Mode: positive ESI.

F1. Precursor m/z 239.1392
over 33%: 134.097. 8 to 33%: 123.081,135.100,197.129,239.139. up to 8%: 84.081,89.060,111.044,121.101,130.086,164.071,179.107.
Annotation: C12H19N2O3+; most likely C12H18N2O3 as [M+H]+. No structure assigned. Confidence 0.76. RT 2.9 min.
Peak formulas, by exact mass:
- 239.139 C12H19N2O3+ (precursor)
- 197.129 C10H17N2O2+ (loss of C2H2O)
- 179.107 C11H15O2+ (loss of CH4N2O)
- 164.071 C9H10NO2+ (loss of C3H9NO)
- 134.097 C9H12N+
- 123.081 C8H11O+
- 84.081 C5H10N+
Possible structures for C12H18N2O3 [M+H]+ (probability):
- CC(=O)NC(CCCCn1cccc1)C(=O)O (in silico): 13%
- other: 87%

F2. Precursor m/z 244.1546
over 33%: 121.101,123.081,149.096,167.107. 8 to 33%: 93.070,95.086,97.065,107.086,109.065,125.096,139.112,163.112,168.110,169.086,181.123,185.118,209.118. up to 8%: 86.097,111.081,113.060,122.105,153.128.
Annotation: The ion is C12H22NO4+. Confidence 1.00. RT 2.8 min.
Peak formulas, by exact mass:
- 209.118 C12H17O3+ (loss of H2O + NH3)
- 185.118 C10H17O3+ (loss of C2H5NO)
- 181.123 C11H17O2+ (loss of CH5NO2)
- 169.086 C9H13O3+ (loss of C3H9NO)
- 167.107 C10H15O2+ (loss of C2H7NO2)
- 163.112 C11H15O+ (loss of CH7NO3)
- 153.128 C10H17O+ (loss of C2H5NO3)
- 149.096 C10H13O+ (loss of C2H9NO3)
- 139.112 C9H15O+
- 125.096 C8H13O+
- 123.081 C8H11O+
- 121.101 C9H13+
- 113.060 C6H9O2+
- 111.081 C7H11O+
- 109.065 C7H9O+
- 107.086 C8H11+
- 97.065 C6H9O+
- 95.086 C7H11+
- 93.070 C7H9+

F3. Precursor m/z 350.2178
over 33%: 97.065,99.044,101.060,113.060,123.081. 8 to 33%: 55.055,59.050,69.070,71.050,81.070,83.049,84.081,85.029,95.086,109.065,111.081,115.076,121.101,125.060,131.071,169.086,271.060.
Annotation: C16H32NO7+; most likely C16H28O7 as [M+NH4]+. No structure assigned. Confidence 0.97. RT 2.9 min.
Peak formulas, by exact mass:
- 169.086 C9H13O3+
- 131.071 C6H11O3+
- 125.060 C7H9O2+
- 123.081 C8H11O+
- 121.101 C9H13+
- 115.076 C6H11O2+
- 113.060 C6H9O2+
- 111.081 C7H11O+
- 109.065 C7H9O+
- 101.060 C5H9O2+
- 99.044 C5H7O2+
- 97.065 C6H9O+
- 95.086 C7H11+
- 85.029 C4H5O2+
- 83.049 C5H7O+
- 81.070 C6H9+
- 71.050 C4H7O+
- 69.070 C5H9+
- 59.050 C3H7O+
- 55.055 C4H7+

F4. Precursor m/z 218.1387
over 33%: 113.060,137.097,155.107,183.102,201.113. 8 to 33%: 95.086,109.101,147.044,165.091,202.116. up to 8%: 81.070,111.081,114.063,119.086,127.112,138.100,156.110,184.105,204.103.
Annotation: The ion is C10H20NO4+. Confidence 1.00. RT 2.8 min.
Peak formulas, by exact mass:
- 201.113 C10H17O4+ (loss of NH3)
- 183.102 C10H15O3+ (loss of H2O + NH3)
- 165.091 C10H13O2+ (loss of 2 H2O + NH3)
- 155.107 C9H15O2+ (loss of CH5NO2)
- 137.097 C9H13O+ (loss of CH7NO3)
- 127.112 C8H15O+ (loss of C2H5NO3)
- 119.086 C9H11+ (loss of CH9NO4)
- 113.060 C6H9O2+
- 109.101 C8H13+
- 95.086 C7H11+
- 81.070 C6H9+

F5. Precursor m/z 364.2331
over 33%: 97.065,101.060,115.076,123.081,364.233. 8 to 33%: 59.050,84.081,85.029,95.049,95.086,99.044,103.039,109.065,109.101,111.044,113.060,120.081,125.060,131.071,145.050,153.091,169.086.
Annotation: The ion is C17H34NO7+. Confidence 0.96. RT 2.8 min.
Peak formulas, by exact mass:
- 364.233 C17H34NO7+ (precursor)
- 169.086 C9H13O3+
- 153.091 C9H13O2+
- 145.050 C6H9O4+
- 131.071 C6H11O3+
- 125.060 C7H9O2+
- 123.081 C8H11O+
- 115.076 C6H11O2+
- 113.060 C6H9O2+
- 111.044 C6H7O2+
- 109.101 C8H13+
- 109.065 C7H9O+
- 103.039 C4H7O3+
- 101.060 C5H9O2+
- 99.044 C5H7O2+
- 97.065 C6H9O+
- 95.086 C7H11+
- 95.049 C6H7O+
- 85.029 C4H5O2+
- 59.050 C3H7O+

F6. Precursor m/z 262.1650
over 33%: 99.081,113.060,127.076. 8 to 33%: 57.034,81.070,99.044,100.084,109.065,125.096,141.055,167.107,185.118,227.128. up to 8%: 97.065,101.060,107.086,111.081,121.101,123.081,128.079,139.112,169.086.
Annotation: C12H24NO5+; most likely C12H20O5 as [M+NH4]+. No structure assigned. Confidence 0.95. RT 2.9 min.
Peak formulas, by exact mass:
- 227.128 C12H19O4+ (loss of H2O + NH3)
- 185.118 C10H17O3+ (loss of C2H7NO2)
- 169.086 C9H13O3+ (loss of C3H11NO2)
- 167.107 C10H15O2+ (loss of C2H9NO3)
- 141.055 C7H9O3+
- 139.112 C9H15O+
- 127.076 C7H11O2+
- 125.096 C8H13O+
- 123.081 C8H11O+
- 121.101 C9H13+
- 113.060 C6H9O2+
- 111.081 C7H11O+
- 109.065 C7H9O+
- 107.086 C8H11+
- 101.060 C5H9O2+
- 99.081 C6H11O+
- 99.044 C5H7O2+
- 97.065 C6H9O+
- 81.070 C6H9+
- 57.034 C3H5O+

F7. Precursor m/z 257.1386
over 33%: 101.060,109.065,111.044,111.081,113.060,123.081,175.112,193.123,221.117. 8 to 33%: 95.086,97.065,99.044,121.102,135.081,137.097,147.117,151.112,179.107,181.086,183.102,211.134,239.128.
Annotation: The ion is C13H21O5+. Confidence 0.99. RT 2.9 min.
Peak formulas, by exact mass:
- 239.128 C13H19O4+ (loss of H2O)
- 221.117 C13H17O3+ (loss of 2 H2O)
- 211.134 C12H19O3+ (loss of CH2O2)
- 193.123 C12H17O2+ (loss of CH2O2 + H2O)
- 183.102 C10H15O3+ (loss of C3H6O2)
- 181.086 C10H13O3+ (loss of C3H8O2)
- 179.107 C11H15O2+ (loss of C2H6O3)
- 175.112 C12H15O+ (loss of CH6O4)
- 151.112 C10H15O+
- 147.117 C11H15+
- 137.097 C9H13O+
- 135.081 C9H11O+
- 123.081 C8H11O+
- 121.102 C9H13+
- 113.060 C6H9O2+
- 111.081 C7H11O+
- 111.044 C6H7O2+
- 109.065 C7H9O+
- 101.060 C5H9O2+
- 99.044 C5H7O2+
- 97.065 C6H9O+
- 95.086 C7H11+

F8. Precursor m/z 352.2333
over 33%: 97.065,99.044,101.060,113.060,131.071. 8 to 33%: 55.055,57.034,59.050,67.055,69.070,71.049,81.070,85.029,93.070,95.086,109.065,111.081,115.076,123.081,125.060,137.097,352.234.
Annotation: C16H34NO7+; most likely C16H30O7 as [M+NH4]+. No structure assigned. Confidence 0.95. RT 2.8 min.
Peak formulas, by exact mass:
- 352.234 C16H34NO7+ (precursor)
- 137.097 C9H13O+
- 131.071 C6H11O3+
- 125.060 C7H9O2+
- 123.081 C8H11O+
- 115.076 C6H11O2+
- 113.060 C6H9O2+
- 111.081 C7H11O+
- 109.065 C7H9O+
- 101.060 C5H9O2+
- 99.044 C5H7O2+
- 97.065 C6H9O+
- 95.086 C7H11+
- 93.070 C7H9+
- 85.029 C4H5O2+
- 81.070 C6H9+
- 71.049 C4H7O+
- 69.070 C5H9+
- 67.055 C5H7+
- 59.050 C3H7O+
- 57.034 C3H5O+
- 55.055 C4H7+

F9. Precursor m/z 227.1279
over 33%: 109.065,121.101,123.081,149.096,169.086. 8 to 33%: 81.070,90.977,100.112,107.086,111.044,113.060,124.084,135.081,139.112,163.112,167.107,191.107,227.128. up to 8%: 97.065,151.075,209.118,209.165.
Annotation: The ion is C12H19O4+. Confidence 1.00. RT 2.9 min.
Peak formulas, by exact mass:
- 227.128 C12H19O4+ (precursor)
- 209.118 C12H17O3+ (loss of H2O)
- 191.107 C12H15O2+ (loss of 2 H2O)
- 169.086 C9H13O3+ (loss of C3H6O)
- 167.107 C10H15O2+ (loss of C2H4O2)
- 163.112 C11H15O+ (loss of CH2O2 + H2O)
- 151.075 C9H11O2+ (loss of C3H8O2)
- 149.096 C10H13O+ (loss of C2H6O3)
- 139.112 C9H15O+ (loss of C3H4O3)
- 135.081 C9H11O+ (loss of C3H8O3)
- 123.081 C8H11O+
- 121.101 C9H13+
- 113.060 C6H9O2+
- 111.044 C6H7O2+
- 109.065 C7H9O+
- 107.086 C8H11+
- 97.065 C6H9O+
- 81.070 C6H9+

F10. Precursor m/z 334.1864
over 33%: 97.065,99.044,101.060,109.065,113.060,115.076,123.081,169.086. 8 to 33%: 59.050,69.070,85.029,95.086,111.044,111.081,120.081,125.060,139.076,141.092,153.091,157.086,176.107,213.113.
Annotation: C15H28NO7+; most likely C15H24O7 as [M+NH4]+. No structure assigned. Confidence 0.91. RT 2.8 min.
Peak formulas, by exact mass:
- 213.113 C11H17O4+
- 176.107 C11H14NO+
- 169.086 C9H13O3+
- 157.086 C8H13O3+
- 153.091 C9H13O2+
- 141.092 C8H13O2+
- 139.076 C8H11O2+
- 125.060 C7H9O2+
- 123.081 C8H11O+
- 115.076 C6H11O2+
- 113.060 C6H9O2+
- 111.081 C7H11O+
- 111.044 C6H7O2+
- 109.065 C7H9O+
- 101.060 C5H9O2+
- 99.044 C5H7O2+
- 97.065 C6H9O+
- 95.086 C7H11+
- 85.029 C4H5O2+
- 69.070 C5H9+
- 59.050 C3H7O+

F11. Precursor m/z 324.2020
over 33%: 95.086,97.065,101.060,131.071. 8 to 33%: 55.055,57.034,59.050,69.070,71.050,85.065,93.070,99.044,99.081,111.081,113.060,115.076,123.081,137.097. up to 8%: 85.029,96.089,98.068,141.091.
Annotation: C14H30NO7+; most likely C14H26O7 as [M+NH4]+. No structure assigned. Confidence 0.92. RT 2.9 min.
Peak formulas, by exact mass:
- 141.091 C8H13O2+
- 137.097 C9H13O+
- 131.071 C6H11O3+
- 123.081 C8H11O+
- 115.076 C6H11O2+
- 113.060 C6H9O2+
- 111.081 C7H11O+
- 101.060 C5H9O2+
- 99.081 C6H11O+
- 99.044 C5H7O2+
- 97.065 C6H9O+
- 95.086 C7H11+
- 93.070 C7H9+
- 85.065 C5H9O+
- 85.029 C4H5O2+
- 71.050 C4H7O+
- 69.070 C5H9+
- 59.050 C3H7O+
- 57.034 C3H5O+
- 55.055 C4H7+

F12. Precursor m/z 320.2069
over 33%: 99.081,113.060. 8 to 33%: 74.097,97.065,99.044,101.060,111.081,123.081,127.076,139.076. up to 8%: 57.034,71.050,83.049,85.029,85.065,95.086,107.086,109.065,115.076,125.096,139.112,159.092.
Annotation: C15H30NO6+; most likely C15H26O6 as [M+NH4]+. No structure assigned. Confidence 0.95. RT 2.8 min.
Peak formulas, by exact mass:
- 139.076 C8H11O2+
- 127.076 C7H11O2+
- 125.096 C8H13O+
- 123.081 C8H11O+
- 115.076 C6H11O2+
- 113.060 C6H9O2+
- 111.081 C7H11O+
- 109.065 C7H9O+
- 107.086 C8H11+
- 101.060 C5H9O2+
- 99.081 C6H11O+
- 99.044 C5H7O2+
- 97.065 C6H9O+
- 95.086 C7H11+
- 85.065 C5H9O+
- 85.029 C4H5O2+
- 83.049 C5H7O+
- 71.050 C4H7O+
- 57.034 C3H5O+
Possible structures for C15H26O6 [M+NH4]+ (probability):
- CC1(C)OCC(C2OC(C)(C)OC2C2COC(C)(C)O2)O1: 21%
- other: 79%

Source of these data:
Species: Mus musculus
Mass spectrometer: Q Exactive
Study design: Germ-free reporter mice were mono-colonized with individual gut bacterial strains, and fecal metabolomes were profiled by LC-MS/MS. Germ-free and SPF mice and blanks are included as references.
Sample metadata: material: feces; treatment: mono-colonized with Bacteroides vulgatus
Study: Mono-Colonized GF Reporter Mice
